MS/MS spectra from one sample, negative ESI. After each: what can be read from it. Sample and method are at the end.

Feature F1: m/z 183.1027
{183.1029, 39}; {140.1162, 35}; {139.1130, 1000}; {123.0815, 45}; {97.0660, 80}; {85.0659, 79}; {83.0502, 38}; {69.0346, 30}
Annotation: The ion is C10H15O3-. Confidence 1.00. Energy setting: 27.5.
Peak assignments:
- m/z 183.1029 precursor
- m/z 139.1130 C9H15O-
- m/z 123.0815 C8H11O-
- m/z 97.0660 C6H9O-
- m/z 85.0659 C5H9O-

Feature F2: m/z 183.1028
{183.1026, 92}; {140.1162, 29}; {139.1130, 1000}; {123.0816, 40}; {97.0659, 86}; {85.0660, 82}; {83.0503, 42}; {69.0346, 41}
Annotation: The ion is C10H15O3-. Confidence 1.00. Energy setting: 27.5.
Peak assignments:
- m/z 183.1026 precursor
- m/z 139.1130 C9H15O-
- m/z 123.0816 C8H11O-
- m/z 97.0659 C6H9O-
- m/z 85.0660 C5H9O-
- m/z 83.0503 C5H7O-
- m/z 69.0346 C4H5O-

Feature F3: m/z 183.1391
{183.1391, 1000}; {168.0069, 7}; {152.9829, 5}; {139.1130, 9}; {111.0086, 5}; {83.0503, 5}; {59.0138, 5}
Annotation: The ion is C11H19O2-. Confidence 0.99. Energy setting: 27.5.
Peak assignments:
- m/z 183.1391 precursor
- m/z 139.1130 C9H15O-
- m/z 83.0503 C5H7O-
- m/z 59.0138 C2H3O2-

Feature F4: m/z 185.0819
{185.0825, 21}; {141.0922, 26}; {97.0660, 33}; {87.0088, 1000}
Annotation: Ion C9H13O4-, likely [M-H]- of C9H14O4; structure open. Confidence 0.97. Energy setting: 27.5.
Peak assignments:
- m/z 185.0825 precursor
- m/z 87.0088 C3H3O3-

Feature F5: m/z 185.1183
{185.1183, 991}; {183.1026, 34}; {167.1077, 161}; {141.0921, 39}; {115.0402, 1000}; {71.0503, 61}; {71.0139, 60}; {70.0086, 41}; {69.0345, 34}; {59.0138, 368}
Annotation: Ion C10H17O3-, likely [M-H]- of C10H18O3; structure open. Confidence 0.98. Energy setting: 27.5.
Peak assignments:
- m/z 185.1183 precursor
- m/z 167.1077 C10H15O2-
- m/z 115.0402 C5H7O3-
- m/z 71.0503 C4H7O-
- m/z 71.0139 C3H3O2-
- m/z 59.0138 C2H3O2-

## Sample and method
Organism listed for the study: Raphanus sativus
Instrument: Q Exactive
Data set: Reference metabolome of Raphanus sativus, several tissues, redundant spectra removed
